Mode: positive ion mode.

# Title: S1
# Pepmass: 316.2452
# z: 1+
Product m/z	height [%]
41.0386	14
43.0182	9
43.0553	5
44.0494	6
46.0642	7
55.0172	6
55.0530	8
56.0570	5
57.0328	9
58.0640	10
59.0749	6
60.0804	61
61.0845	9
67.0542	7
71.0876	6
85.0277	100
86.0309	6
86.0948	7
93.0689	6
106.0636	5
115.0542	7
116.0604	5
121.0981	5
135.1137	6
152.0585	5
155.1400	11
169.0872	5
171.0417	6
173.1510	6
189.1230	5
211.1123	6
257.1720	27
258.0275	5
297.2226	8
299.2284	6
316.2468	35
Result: Fragments are those of a acylcarnitine. Mass fits CAR 10:0, C17H33NO4, as [M+H]+. Retention 9.7 min. CE 20.
Peak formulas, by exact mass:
- 41.0386 C3H5+
- 43.0182 C2H3O+
- 44.0494 C2H6N+
- 46.0642 C2H8N+
- 55.0172 C3H3O+
- 55.0530 C4H7+
- 57.0328 C3H5O+
- 58.0640 C3H8N+
- 60.0804 C3H10N+
- 67.0542 C5H7+
- 85.0277 C4H5O2+
- 86.0948 C5H12N+
- 93.0689 C7H9+
- 106.0636 C7H8N+
- 115.0542 C9H7+
- 257.1720 C14H25O4+ loss of C3H9N
- 316.2468 precursor

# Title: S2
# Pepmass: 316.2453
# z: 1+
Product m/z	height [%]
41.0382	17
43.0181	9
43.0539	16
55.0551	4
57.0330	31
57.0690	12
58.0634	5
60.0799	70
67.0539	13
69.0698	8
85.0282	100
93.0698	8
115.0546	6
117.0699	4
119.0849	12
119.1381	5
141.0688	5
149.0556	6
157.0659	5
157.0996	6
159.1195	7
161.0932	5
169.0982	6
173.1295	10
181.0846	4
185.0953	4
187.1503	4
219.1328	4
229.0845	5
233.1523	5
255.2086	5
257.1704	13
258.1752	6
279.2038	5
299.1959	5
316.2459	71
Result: Ion formula C17H34NO4+; adduct and structure open. Confidence 1.00. Retention 9.7 min. CE 20.
Peak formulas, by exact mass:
- 41.0382 C3H5+
- 43.0181 C2H3O+
- 43.0539 C3H7+
- 57.0330 C3H5O+
- 57.0690 C4H9+
- 60.0799 C3H10N+
- 67.0539 C5H7+
- 69.0698 C5H9+
- 85.0282 C4H5O2+
- 93.0698 C7H9+
- 117.0699 C9H9+
- 119.0849 C9H11+
- 141.0688 C11H9+
- 157.0996 C12H13+
- 316.2459 precursor

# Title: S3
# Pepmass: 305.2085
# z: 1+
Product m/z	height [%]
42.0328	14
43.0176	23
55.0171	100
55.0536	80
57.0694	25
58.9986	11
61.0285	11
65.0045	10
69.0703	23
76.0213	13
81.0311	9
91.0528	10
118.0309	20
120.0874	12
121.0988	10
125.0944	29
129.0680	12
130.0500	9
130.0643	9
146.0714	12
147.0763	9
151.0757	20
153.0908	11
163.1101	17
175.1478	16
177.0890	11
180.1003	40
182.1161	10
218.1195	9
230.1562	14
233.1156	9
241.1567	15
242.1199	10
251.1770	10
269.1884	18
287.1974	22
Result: Ion formula C19H29O3+; adduct and structure open. Confidence 0.94. Retention 9.6 min. CE 20.
Peak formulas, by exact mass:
- 43.0176 C2H3O+
- 55.0171 C3H3O+
- 55.0536 C4H7+
- 57.0694 C4H9+
- 61.0285 C2H5O2+
- 69.0703 C5H9+
- 91.0528 C7H7+
- 125.0944 C8H13O+
- 129.0680 C10H9+
- 146.0714 C10H10O+•
- 153.0908 C9H13O2+
- 163.1101 C11H15O+
- 175.1478 C13H19+
- 177.0890 C11H13O2+
- 233.1156 C14H17O3+ loss of C5H12
- 241.1567 C17H21O+ loss of C2H8O2
- 251.1770 C19H23+ loss of 3 H2O
- 269.1884 C19H25O+ loss of 2 H2O

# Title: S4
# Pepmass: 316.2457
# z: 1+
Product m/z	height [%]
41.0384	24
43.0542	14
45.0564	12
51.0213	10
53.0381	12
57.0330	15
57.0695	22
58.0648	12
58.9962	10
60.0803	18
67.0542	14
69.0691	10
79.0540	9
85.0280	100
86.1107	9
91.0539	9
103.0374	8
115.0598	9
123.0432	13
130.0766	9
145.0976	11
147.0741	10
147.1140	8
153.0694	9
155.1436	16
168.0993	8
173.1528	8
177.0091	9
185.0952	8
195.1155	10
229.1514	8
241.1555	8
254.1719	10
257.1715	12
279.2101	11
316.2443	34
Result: acylcarnitine; CAR 10:0; C17H33NO4; [M+H]+. Retention 9.7 min. CE 20.
Peak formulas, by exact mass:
- 41.0384 C3H5+
- 43.0542 C3H7+
- 53.0381 C4H5+
- 57.0330 C3H5O+
- 57.0695 C4H9+
- 58.0648 C3H8N+
- 60.0803 C3H10N+
- 67.0542 C5H7+
- 69.0691 C5H9+
- 79.0540 C6H7+
- 85.0280 C4H5O2+
- 91.0539 C7H7+
- 103.0374 C4H7O3+
- 123.0432 C7H7O2+
- 173.1528 C10H21O2+
- 316.2443 precursor

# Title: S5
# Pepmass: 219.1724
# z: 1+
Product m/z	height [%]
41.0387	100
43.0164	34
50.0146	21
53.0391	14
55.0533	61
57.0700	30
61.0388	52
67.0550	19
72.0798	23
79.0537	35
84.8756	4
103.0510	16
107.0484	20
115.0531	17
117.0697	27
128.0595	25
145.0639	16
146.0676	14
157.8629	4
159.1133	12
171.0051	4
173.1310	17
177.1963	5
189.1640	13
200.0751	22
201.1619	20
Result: Ion formula C15H23O+; adduct and structure open. Confidence 0.98. Retention 9.6 min. CE 20.
Peak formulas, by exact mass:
- 41.0387 C3H5+
- 50.0146 C4H2+•
- 53.0391 C4H5+
- 55.0533 C4H7+
- 57.0700 C4H9+
- 79.0537 C6H7+
- 107.0484 C7H7O+
- 115.0531 C9H7+
- 117.0697 C9H9+
- 173.1310 C13H17+ loss of C2H6O
- 201.1619 C15H21+ loss of H2O

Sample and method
Organism or sample type: Homo sapiens
Mass spectrometer: Bruker TIMS tof MS
Study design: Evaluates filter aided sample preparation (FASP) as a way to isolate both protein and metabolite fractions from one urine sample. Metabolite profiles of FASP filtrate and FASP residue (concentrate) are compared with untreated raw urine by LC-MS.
Sample: extract: FASP residue (concentrate); material: urine; chromatography: Reversed phase; Bruker Intensity Solo 1.8 C18-2 (2.1 × 100 mm 1.8 μm 90 Å)
Title: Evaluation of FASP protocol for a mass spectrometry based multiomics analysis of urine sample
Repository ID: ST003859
